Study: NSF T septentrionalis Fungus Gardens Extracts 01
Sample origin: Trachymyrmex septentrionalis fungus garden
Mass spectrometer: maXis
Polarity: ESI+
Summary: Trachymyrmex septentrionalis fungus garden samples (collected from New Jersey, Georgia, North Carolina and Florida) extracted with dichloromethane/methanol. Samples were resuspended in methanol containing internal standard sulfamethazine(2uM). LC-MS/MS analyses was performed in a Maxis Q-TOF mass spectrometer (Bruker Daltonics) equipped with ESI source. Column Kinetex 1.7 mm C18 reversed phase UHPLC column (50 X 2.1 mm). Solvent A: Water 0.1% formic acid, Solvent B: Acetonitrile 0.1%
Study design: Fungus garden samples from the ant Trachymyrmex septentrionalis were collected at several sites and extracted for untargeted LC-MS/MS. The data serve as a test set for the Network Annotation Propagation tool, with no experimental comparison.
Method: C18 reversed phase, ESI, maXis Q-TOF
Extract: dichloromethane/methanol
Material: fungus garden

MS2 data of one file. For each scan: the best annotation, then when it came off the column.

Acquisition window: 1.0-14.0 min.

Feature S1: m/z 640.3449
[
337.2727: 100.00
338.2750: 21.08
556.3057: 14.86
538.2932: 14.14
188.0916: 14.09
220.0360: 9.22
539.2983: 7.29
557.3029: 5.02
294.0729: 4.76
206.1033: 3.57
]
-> C29H55NO12P+; most likely C29H54NO12P as [M+H]+. No structure assigned. Class: Glycerophospholipids. Retention time: 6.1 min.
Candidates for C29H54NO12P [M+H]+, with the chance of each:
  CCCCCC=CCC=CCCCCCCCC(=O)OC(CO)COP(=O)(O)OCCNCC1(O)OCC(O)C(O)C1O 19%
  CCCCCC=CCC=CCCCCCCCC(=O)OCC(O)COP(=O)(O)OCCNCC1(O)OCC(O)C(O)C1O 18%
  other 63%
Assigned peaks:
  188.0916 C8H14NO4+
  220.0360 C7H11NO5P+
  294.0729 C10H17NO7P+
  337.2727 C21H37O3+
  538.2932 C28H45NO7P+
  539.2983 C25H48O10P+

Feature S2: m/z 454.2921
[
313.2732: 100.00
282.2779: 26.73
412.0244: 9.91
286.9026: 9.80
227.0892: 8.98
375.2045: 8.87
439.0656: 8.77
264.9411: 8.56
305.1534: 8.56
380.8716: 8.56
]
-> lysophosphatidylethanolamine; LPE 16:0; C21H44NO7P; [M+H]+. Retention time: 6.5 min.
Assigned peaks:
  282.2779 C18H36NO+
  313.2732 C19H37O3+

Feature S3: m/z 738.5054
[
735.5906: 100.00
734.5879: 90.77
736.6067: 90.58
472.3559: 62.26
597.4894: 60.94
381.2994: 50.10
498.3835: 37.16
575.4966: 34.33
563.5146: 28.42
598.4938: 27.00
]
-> Fragments are those of a phosphatidylethanolamine. Mass fits PE 36:5, C41H72NO8P, as [M+H]+. Retention time: 8.7 min.
Assigned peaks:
  381.2994 C23H41O4+
  472.3559 C26H51NO4P+
  597.4894 C39H65O4+

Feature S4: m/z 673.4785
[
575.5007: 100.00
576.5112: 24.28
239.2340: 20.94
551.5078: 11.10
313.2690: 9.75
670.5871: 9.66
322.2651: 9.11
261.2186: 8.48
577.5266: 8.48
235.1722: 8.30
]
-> C37H70O8P+; most likely C37H69O8P as [M+H]+. No structure assigned. Retention time: 12.1 min.
Assigned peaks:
  575.5007 C37H67O4+ (H3PO4 lost)
  576.5112 C37H68O4+•

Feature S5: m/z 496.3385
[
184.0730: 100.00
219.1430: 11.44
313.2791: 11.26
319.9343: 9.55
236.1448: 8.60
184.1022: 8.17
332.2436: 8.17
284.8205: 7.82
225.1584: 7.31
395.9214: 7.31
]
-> Composition C24H51NO7P+; not identified further. Retention time: 6.5 min.
Assigned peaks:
  184.0730 C5H15NO4P+

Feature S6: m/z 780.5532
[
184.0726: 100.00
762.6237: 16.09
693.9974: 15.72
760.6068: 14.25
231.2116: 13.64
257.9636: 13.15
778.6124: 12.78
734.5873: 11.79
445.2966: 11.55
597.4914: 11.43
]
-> [M+H]+ of PC 36:5, C44H78NO8P (rule-based lipid annotation). Retention time: 7.7 min.
Assigned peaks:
  184.0726 C5H15NO4P+
  231.2116 C17H27+
  445.2966 C27H41O5+
  597.4914 C42H63NO+•

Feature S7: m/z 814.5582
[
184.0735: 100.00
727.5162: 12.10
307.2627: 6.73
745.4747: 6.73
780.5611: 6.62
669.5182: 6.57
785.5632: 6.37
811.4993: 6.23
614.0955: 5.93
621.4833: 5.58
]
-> Composition C44H81NO10P+; not identified further. Retention time: 8.7 min.
Assigned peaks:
  184.0735 C5H15NO4P+
  307.2627 C20H35O2+
  621.4833 C34H70O7P+
  669.5182 C39H74O6P+

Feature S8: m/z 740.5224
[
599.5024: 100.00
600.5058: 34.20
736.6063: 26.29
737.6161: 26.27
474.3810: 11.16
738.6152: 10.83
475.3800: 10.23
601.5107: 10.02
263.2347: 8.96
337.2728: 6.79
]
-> Fragments are those of a phosphatidylethanolamine. Mass fits PE 36:4, C41H74NO8P, as [M+H]+. Retention time: 10.1 min.
Assigned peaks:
  337.2728 C21H37O3+
  475.3800 C30H51O4+
  599.5024 C39H67O4+

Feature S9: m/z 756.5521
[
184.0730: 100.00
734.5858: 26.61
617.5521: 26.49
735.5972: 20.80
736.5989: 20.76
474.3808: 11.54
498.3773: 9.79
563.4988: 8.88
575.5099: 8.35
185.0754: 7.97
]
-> phosphatidylcholine; PC 34:3; C42H78NO8P; [M+H]+. Retention time: 8.0 min.
Assigned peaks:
  184.0730 C5H15NO4P+
  617.5521 C40H73O4+

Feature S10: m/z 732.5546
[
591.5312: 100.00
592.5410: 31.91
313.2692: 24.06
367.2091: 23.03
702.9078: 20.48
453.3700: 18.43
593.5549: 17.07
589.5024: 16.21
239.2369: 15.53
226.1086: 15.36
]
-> [M+H]+ of PE 35:1, C40H78NO8P (rule-based lipid annotation). Retention time: 6.9 min.
Assigned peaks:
  239.2369 C16H31O+
  453.3700 C24H54O5P+
  592.5410 C34H75NO4P+

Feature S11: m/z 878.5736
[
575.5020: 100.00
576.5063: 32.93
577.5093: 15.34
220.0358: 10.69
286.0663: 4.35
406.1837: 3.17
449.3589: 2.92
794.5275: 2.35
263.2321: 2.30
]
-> C45H85NO13P+; most likely C45H84NO13P as [M+H]+. No structure assigned. Class: Glycerophospholipids. Retention time: 10.1 min.
Candidates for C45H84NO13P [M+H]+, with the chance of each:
  CCCCCC=CCC=CCCCCCCCC(=O)OC(COC(=O)CCCCCCCCCCCCCCC)COP(=O)(O)OCCNCC1(O)OCC(O)C(O)C1O 59%
  other 41%
Assigned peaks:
  220.0358 C7H11NO5P+
  575.5020 C37H67O4+

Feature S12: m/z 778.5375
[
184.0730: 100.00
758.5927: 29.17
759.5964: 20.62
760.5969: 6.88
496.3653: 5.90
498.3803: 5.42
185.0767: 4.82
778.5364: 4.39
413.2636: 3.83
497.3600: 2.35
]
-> Lipid: PC 36:6 (C44H76NO8P, [M+H]+). Retention time: 9.3 min.
Assigned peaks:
  184.0730 C5H15NO4P+
  778.5364 C44H77NO8P+ (precursor)

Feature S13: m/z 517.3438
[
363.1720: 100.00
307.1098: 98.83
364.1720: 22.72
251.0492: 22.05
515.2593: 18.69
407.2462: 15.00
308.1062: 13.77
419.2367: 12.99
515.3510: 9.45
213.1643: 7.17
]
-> C31H50O4P+; most likely C31H49O4P as [M+H]+. No structure assigned. Class: Organic phosphoric acids and derivatives. Retention time: 9.8 min.
Candidates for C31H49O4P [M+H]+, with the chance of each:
  CC(C)OP(=O)(Oc1ccc(C(C)(C)C)cc1C(C)(C)C)Oc1ccc(C(C)(C)C)cc1C(C)(C)C (in silico) 14%
  CCCOP(=O)(Oc1ccc(C(C)(C)C)cc1C(C)(C)C)Oc1ccc(C(C)(C)C)cc1C(C)(C)C (in silico) 6%
  other 80%
Assigned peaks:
  213.1643 C16H21+
  307.1098 C16H20O4P+
  363.1720 C20H28O4P+

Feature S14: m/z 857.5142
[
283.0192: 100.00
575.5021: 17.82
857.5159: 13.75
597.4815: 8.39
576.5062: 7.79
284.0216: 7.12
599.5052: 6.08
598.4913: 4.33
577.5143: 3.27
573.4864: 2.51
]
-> C43H79NaO13P+; most likely C43H79O13P as [M+Na]+. No structure assigned. Class: Glycerophospholipids. Retention time: 12.1 min.
Assigned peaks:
  283.0192 C6H13NaO9P+
  599.5052 C39H67O4+
  857.5159 C43H79NaO13P+ (precursor)

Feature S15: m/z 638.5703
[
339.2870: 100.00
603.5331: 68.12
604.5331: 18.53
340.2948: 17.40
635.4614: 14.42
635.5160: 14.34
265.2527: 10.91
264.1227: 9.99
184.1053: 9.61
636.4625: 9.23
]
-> Lipid: DG 18:1_18:1 (C39H72O5, [M+NH4]+). Retention time: 9.8 min.
Assigned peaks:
  265.2527 C18H33O+
  603.5331 C39H71O4+ (H2O + NH3 lost)

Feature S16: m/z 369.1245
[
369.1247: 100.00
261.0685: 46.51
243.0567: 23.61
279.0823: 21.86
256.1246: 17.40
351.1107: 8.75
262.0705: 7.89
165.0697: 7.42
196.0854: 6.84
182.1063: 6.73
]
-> C21H22O4P+; most likely C21H21O4P as [M+H]+. No structure assigned. Retention time: 7.4 min.
Candidates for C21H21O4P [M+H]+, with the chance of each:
  Tris(4-methylphenyl) phosphate, Cc1ccc(OP(=O)(Oc2ccc(C)cc2)Oc2ccc(C)cc2)cc1 23%
  Tri-o-tolyl phosphate, Cc1ccccc1OP(=O)(Oc1ccccc1C)Oc1ccccc1C 13%
  Tri-m-Tolyl Phosphate, Cc1cccc(OP(=O)(Oc2cccc(C)c2)Oc2cccc(C)c2)c1 12%
  other 52%
Assigned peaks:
  165.0697 C13H9+
  256.1246 C20H16+•
  369.1247 C21H22O4P+ (precursor)

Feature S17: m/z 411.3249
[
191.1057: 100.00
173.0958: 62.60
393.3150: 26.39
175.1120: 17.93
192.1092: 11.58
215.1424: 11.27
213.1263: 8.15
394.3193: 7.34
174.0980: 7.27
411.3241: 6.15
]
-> Composition C28H43O2+; not identified further. Class: Steroids and steroid derivatives. Retention time: 8.5 min.
Assigned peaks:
  173.0958 C12H13O+
  175.1120 C12H15O+
  191.1057 C12H15O2+
  213.1263 C15H17O+
  215.1424 C15H19O+
  393.3150 C28H41O+ (H2O lost)
  411.3241 C28H43O2+ (precursor)

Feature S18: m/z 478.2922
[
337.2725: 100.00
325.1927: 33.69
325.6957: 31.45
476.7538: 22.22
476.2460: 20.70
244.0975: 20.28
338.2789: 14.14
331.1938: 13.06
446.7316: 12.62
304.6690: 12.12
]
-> Lipid: LPE 18:2 (C23H44NO7P, [M+H]+). Retention time: 6.2 min.
Assigned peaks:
  244.0975 C14H14NO3+
  337.2725 C21H37O3+

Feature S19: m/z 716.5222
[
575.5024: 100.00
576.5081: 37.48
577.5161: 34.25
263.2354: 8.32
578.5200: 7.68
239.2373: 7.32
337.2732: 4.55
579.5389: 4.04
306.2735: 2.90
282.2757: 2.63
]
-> Level 3: PE 34:2 | C39H74NO8P | [M+H]+. Retention time: 9.1 min.
Assigned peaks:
  239.2373 C16H31O+
  337.2732 C21H37O3+
  575.5024 C37H67O4+
  577.5161 C37H69O4+

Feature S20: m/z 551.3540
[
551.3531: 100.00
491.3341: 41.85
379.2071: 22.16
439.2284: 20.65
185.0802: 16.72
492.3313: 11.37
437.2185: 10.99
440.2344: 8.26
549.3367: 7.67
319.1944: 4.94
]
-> C29H52NaO8+; most likely C29H52O8 as [M+Na]+. No structure assigned. Retention time: 9.0 min.
Assigned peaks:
  185.0802 C9H13O4+
  379.2071 C19H32NaO6+
  439.2284 C21H36NaO8+
  491.3341 C27H48NaO6+ (C2H4O2 lost)
  551.3531 C29H52NaO8+ (precursor)

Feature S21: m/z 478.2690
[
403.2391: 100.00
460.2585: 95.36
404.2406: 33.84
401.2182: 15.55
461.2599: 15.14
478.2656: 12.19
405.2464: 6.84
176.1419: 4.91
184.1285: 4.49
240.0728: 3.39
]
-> C28H36N3O4+; most likely C28H35N3O4 as [M+H]+. No structure assigned. Retention time: 4.0 min.
Assigned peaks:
  403.2391 C26H31N2O2+ (C2H5NO2 lost)
  460.2585 C28H34N3O3+ (H2O lost)
  478.2656 C28H36N3O4+ (precursor)

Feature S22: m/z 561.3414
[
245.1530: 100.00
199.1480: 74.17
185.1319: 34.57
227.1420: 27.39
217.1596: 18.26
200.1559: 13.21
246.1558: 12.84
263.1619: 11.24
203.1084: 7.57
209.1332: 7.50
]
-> Composition C32H49O8+; not identified further. Retention time: 4.4 min.
Candidates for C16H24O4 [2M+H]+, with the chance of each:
  CC1CCCC=CC2CC(O)CC2C(O)C=CC(=O)O1 13%
  other 87%
Assigned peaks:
  185.1319 C14H17+
  199.1480 C15H19+
  200.1559 C15H20+•
  209.1332 C16H17+
  227.1420 C16H19O+
  245.1530 C16H21O2+
